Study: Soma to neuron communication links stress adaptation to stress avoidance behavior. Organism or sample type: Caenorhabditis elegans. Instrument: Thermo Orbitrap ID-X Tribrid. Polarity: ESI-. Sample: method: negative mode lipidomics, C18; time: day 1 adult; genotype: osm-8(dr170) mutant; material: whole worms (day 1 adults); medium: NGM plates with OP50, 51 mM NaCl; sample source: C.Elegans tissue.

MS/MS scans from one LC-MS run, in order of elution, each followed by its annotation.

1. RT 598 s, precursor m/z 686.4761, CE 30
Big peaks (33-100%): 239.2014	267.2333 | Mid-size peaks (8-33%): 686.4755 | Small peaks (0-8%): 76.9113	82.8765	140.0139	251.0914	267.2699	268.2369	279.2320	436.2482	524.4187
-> Ion C37H69NO8P-, likely [M-H]- of C37H70NO8P; structure open. Likely class: Glycerophospholipids. (p = 0.98).
Peak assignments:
- 239.2014 C15H27O2-
- 267.2333 C17H31O2-
- 279.2320 C18H31O2-
- 436.2482 C20H39NO7P-
- 686.4755 C37H69NO8P- (precursor)

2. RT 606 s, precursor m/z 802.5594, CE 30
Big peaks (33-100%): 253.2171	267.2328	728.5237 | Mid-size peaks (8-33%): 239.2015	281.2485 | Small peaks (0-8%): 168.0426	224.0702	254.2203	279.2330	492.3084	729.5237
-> Fragments are those of a phosphatidylcholine. Mass fits PC 16:1_17:1, C41H78NO8P, as [M+CH3COO]-.
Peak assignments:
- 239.2015 C15H27O2-
- 253.2171 C16H29O2-
- 267.2328 C17H31O2-
- 279.2330 C18H31O2-
- 281.2485 C18H33O2-
- 492.3084 C24H47NO7P-
- 728.5237 C40H75NO8P- (loss of C3H6O2)

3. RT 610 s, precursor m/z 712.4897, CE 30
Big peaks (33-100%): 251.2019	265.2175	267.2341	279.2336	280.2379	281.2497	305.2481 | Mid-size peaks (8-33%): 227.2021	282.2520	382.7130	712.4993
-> Ion C39H71NO8P-, likely [M-H]- of C39H72NO8P; structure open. Likely class: Glycerophospholipids. (p = 0.97).
Peak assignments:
- 227.2021 C14H27O2-
- 251.2019 C16H27O2-
- 265.2175 C17H29O2-
- 279.2336 C18H31O2-
- 305.2481 C20H33O2-
- 712.4993 C39H71NO8P- (precursor)

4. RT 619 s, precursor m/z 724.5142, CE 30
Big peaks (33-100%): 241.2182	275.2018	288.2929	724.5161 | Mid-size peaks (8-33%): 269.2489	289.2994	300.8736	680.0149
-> No annotation.

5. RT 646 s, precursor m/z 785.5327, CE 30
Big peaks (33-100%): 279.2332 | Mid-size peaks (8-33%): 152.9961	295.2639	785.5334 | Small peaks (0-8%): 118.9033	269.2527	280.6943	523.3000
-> Head-group and chain ions give phosphatidylglycerol (or its isomer BMP): PG 18:2_19:1, C43H79O10P, [M-H]-.
Peak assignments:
- 152.9961 C3H6O5P-
- 279.2332 C18H31O2-
- 295.2639 C19H35O2-
- 785.5334 C43H78O10P- (precursor)

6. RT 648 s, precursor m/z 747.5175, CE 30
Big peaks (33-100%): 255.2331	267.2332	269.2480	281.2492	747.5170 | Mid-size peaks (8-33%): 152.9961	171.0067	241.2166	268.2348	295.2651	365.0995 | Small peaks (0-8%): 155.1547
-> [M-H]- of PG 34:1, C40H77O10P (rule-based lipid annotation).
Peak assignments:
- 152.9961 C3H6O5P-
- 171.0067 C3H8O6P-
- 241.2166 C15H29O2-
- 255.2331 C16H31O2-
- 267.2332 C17H31O2-
- 269.2480 C17H33O2-
- 281.2492 C18H33O2-
- 295.2651 C19H35O2-
- 747.5170 C40H76O10P- (precursor)

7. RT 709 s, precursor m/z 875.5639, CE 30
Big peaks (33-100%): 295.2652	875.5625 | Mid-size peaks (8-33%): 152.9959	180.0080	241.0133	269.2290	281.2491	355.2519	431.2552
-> Fragments are those of a phosphatidylinositol. Mass fits PI 18:1_19:1, C46H85O13P, as [M-H]-. Chain lengths come from the fragments; sn-positions and double-bond positions are open.
Peak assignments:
- 152.9959 C3H6O5P-
- 281.2491 C18H33O2-
- 295.2652 C19H35O2-
- 875.5625 C46H84O13P- (precursor)

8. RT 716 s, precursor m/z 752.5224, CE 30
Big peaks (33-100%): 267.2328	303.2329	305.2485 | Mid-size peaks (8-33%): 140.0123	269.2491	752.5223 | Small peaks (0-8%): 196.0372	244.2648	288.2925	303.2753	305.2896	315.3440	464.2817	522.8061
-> Fragments are those of a phosphatidylethanolamine. Mass fits PE 17:1_20:3, C42H76NO8P, as [M-H]-.
Peak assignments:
- 140.0123 C2H7NO4P-
- 196.0372 C5H11NO5P-
- 244.2648 C15H34NO-
- 267.2328 C17H31O2-
- 269.2491 C17H33O2-
- 303.2329 C20H31O2-
- 305.2485 C20H33O2-
- 752.5223 C42H75NO8P- (precursor)

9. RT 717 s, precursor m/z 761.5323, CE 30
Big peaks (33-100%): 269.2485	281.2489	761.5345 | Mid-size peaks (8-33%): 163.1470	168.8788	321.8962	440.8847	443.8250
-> Ion C41H78O10P-, likely [M-H]- of C41H79O10P; structure open. Likely class: Glycerophospholipids. (p = 0.90).
Peak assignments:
- 269.2485 C17H33O2-
- 281.2489 C18H33O2-
- 761.5345 C41H78O10P- (precursor)

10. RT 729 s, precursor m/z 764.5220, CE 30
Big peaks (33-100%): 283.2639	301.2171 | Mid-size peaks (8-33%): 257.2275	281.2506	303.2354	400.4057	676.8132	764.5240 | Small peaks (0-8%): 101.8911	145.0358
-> Ion C43H75NO8P-, likely [M-H]- of C43H76NO8P; structure open. Likely class: Glycerophospholipids. (p = 0.96).
Peak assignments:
- 257.2275 C19H29-
- 283.2639 C18H35O2-
- 301.2171 C20H29O2-
- 764.5240 C43H75NO8P- (precursor)

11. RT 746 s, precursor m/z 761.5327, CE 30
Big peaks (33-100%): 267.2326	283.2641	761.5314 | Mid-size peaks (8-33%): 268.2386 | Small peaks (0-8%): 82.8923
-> Ion C41H78O10P-, likely [M-H]- of C41H79O10P; structure open. Likely class: Glycerophospholipids. (p = 0.99).
Peak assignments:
- 267.2326 C17H31O2-
- 283.2641 C18H35O2-
- 761.5314 C41H78O10P- (precursor)

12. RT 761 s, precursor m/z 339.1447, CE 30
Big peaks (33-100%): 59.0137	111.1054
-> The ion is C17H23O7-. This ion alone may not settle the call. (p = 0.91).
Peak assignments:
- 59.0137 C2H3O2-

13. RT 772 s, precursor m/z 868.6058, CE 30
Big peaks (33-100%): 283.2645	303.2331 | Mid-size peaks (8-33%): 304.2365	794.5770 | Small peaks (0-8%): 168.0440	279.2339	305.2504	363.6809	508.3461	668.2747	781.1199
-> Ion C48H87NO10P-, likely [M+CH3COO]- of C46H84NO8P; structure open. Likely class: Glycerophospholipids. (p = 0.97).
Peak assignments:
- 168.0440 C4H11NO4P-
- 279.2339 C18H31O2-
- 283.2645 C18H35O2-
- 303.2331 C20H31O2-

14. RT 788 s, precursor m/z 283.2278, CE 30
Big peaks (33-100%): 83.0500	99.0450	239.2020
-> The ion is C17H31O3-. (p = 0.97).
Peak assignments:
- 83.0500 C5H7O-
- 99.0450 C5H7O2-
- 239.2020 C15H27O2- (loss of C2H4O)

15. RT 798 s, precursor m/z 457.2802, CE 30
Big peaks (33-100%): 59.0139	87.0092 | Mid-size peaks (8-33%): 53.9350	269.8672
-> The ion is C24H41O8-. (p = 0.96).
Peak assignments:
- 59.0139 C2H3O2-
- 87.0092 C3H3O3-

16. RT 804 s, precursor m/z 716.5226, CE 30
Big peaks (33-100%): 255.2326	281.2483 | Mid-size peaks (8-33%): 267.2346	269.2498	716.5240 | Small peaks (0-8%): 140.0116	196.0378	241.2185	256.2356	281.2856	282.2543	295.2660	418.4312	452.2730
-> Fragments are those of a phosphatidylethanolamine. Mass fits PE 16:0_18:1, C39H76NO8P, as [M-H]-.
Peak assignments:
- 140.0116 C2H7NO4P-
- 196.0378 C5H11NO5P-
- 255.2326 C16H31O2-
- 281.2483 C18H33O2-
- 281.2856 C19H37O-
- 716.5240 C39H75NO8P- (precursor)

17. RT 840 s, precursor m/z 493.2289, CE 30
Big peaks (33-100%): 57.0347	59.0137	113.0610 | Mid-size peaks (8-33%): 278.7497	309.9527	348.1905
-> The ion is C22H37O12-. This ion alone may not settle the call. (p = 0.91).
Peak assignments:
- 57.0347 C3H5O-
- 59.0137 C2H3O2-
- 113.0610 C6H9O2-

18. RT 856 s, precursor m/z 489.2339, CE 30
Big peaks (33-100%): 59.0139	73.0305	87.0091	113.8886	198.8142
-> The ion is C23H37O11-. (p = 0.90).
Peak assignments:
- 59.0139 C2H3O2-
- 87.0091 C3H3O3-

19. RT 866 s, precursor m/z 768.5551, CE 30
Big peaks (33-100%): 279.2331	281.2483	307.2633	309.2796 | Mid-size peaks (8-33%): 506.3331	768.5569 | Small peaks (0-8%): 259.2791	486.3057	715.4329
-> Ion C43H79NO8P-, likely [M-H]- of C43H80NO8P; structure open. Likely class: Glycerophospholipids. (p = 0.96).
Peak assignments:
- 279.2331 C18H31O2-
- 281.2483 C18H33O2-
- 307.2633 C20H35O2-
- 309.2796 C20H37O2-
- 768.5569 C43H79NO8P- (precursor)

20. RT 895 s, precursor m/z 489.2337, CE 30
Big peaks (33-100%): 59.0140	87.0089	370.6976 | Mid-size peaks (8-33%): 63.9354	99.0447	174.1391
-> The ion is C23H37O11-. This ion alone may not settle the call. (p = 0.95).
Peak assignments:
- 59.0140 C2H3O2-
- 87.0089 C3H3O3-
- 99.0447 C5H7O2-

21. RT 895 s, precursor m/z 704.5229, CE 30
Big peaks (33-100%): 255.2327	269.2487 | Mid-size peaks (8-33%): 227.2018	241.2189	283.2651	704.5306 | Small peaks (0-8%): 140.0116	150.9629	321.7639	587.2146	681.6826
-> PE 16:0_17:0, C38H76NO8P, [M-H]-; phosphatidylethanolamine by its class-specific fragments.
Peak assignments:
- 140.0116 C2H7NO4P-
- 227.2018 C14H27O2-
- 255.2327 C16H31O2-
- 269.2487 C17H33O2-
- 283.2651 C18H35O2-
- 704.5306 C38H75NO8P- (precursor)

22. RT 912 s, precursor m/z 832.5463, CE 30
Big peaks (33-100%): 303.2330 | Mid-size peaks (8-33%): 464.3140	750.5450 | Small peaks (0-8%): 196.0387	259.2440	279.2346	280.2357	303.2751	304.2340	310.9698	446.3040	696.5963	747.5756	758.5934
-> No confident match or formula.

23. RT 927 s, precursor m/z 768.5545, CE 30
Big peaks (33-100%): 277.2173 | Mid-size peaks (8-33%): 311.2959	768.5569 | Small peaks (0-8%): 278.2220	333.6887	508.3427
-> Ion C43H79NO8P-, likely [M-H]- of C43H80NO8P; structure open. Likely class: Glycerophospholipids. (p = 0.99).
Peak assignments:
- 277.2173 C18H29O2-
- 311.2959 C20H39O2-
- 768.5569 C43H79NO8P- (precursor)

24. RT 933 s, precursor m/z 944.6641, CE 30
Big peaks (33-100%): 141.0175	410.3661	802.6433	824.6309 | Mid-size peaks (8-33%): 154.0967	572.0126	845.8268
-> Not annotated.

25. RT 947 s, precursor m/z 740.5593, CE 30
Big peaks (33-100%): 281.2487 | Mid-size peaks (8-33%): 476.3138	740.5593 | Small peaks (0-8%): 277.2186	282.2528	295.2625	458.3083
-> Tentative composition C42H79NO7P-.
Peak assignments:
- 281.2487 C18H33O2-
- 476.3138 C24H47NO6P-
- 740.5593 C42H79NO7P- (precursor)

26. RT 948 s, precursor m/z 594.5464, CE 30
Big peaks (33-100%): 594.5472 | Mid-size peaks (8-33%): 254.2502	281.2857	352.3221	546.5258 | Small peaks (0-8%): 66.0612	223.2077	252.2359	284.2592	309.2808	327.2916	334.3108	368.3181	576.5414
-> [M-H]- of Cer 37:1;O3, C37H73NO4. (p = 0.90).
Peak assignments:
- 223.2077 C15H27O-
- 281.2857 C19H37O-
- 284.2592 C17H34NO2-
- 309.2808 C20H37O2-
- 334.3108 C22H40NO-
- 352.3221 C22H42NO2-
- 368.3181 C22H42NO3-
- 546.5258 C36H68NO2- (loss of CH4O2)
- 594.5472 C37H72NO4- (precursor)

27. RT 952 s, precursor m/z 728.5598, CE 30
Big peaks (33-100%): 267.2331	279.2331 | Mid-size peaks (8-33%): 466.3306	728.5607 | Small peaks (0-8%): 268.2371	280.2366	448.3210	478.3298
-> Ion C41H79NO7P-, likely [M-H]- of C41H80NO7P; structure open. Likely class: Glycerophospholipids. (p = 0.99).
Peak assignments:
- 267.2331 C17H31O2-
- 279.2331 C18H31O2-
- 448.3210 C23H47NO5P-
- 466.3306 C23H49NO6P-
- 728.5607 C41H79NO7P- (precursor)

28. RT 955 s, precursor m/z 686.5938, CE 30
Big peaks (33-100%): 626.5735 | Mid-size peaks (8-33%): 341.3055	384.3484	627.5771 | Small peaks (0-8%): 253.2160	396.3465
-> Ion C40H80NO7-, likely [M+CH3COO]- of C38H77NO5; structure open. Likely class: Sphingolipids. (p = 0.98).
Peak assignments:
- 341.3055 C21H41O3-
- 384.3484 C23H46NO3-
- 626.5735 C38H76NO5- (loss of C2H4O2)

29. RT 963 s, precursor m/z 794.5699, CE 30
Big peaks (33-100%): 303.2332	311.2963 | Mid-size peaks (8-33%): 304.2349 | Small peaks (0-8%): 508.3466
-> Ion C45H81NO8P-, likely [M-H]- of C45H82NO8P; structure open. Likely class: Glycerophospholipids. (p = 0.99).
Peak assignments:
- 303.2332 C20H31O2-
- 311.2963 C20H39O2-

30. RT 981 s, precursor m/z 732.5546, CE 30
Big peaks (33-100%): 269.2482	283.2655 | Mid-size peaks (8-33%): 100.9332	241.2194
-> Ion C40H79NO8P-, likely [M-H]- of C40H80NO8P; structure open. Likely class: Glycerophospholipids. (p = 0.99).
Peak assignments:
- 269.2482 C17H33O2-

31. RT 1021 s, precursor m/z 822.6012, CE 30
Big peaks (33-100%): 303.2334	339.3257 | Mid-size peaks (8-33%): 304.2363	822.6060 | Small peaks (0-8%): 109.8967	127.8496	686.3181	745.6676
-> Ion C47H85NO8P-, likely [M-H]- of C47H86NO8P; structure open. Likely class: Glycerophospholipids. (p = 0.96).
Peak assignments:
- 303.2334 C20H31O2-
- 822.6060 C47H85NO8P- (precursor)

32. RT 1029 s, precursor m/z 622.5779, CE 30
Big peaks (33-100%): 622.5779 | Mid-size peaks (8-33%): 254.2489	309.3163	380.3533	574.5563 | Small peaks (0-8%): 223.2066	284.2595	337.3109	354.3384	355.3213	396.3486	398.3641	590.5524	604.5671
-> The ion is C39H76NO4-. (p = 1.00).
Peak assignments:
- 223.2066 C15H27O-
- 254.2489 C16H32NO-
- 284.2595 C17H34NO2-
- 309.3163 C21H41O-
- 337.3109 C22H41O2-
- 354.3384 C22H44NO2-
- 355.3213 C22H43O3-
- 380.3533 C24H46NO2-
- 396.3486 C24H46NO3-
- 398.3641 C24H48NO3-
- 574.5563 C38H72NO2- (loss of CH4O2)
- 590.5524 C38H72NO3- (loss of CH4O)
- 604.5671 C39H74NO3- (loss of H2O)
- 622.5779 C39H76NO4- (precursor)

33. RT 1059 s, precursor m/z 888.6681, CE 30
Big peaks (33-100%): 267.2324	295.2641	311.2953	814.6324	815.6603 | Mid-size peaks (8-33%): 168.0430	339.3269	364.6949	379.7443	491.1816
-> Fragments are those of a phosphatidylcholine. Mass fits PC 39:1, C47H92NO8P, as [M+CH3COO]-. Only the total of carbons and double bonds is known.
Peak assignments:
- 168.0430 C4H11NO4P-
- 267.2324 C17H31O2-
- 295.2641 C19H35O2-
- 311.2953 C20H39O2-
- 339.3269 C22H43O2-
- 814.6324 C46H89NO8P- (loss of C3H6O2)
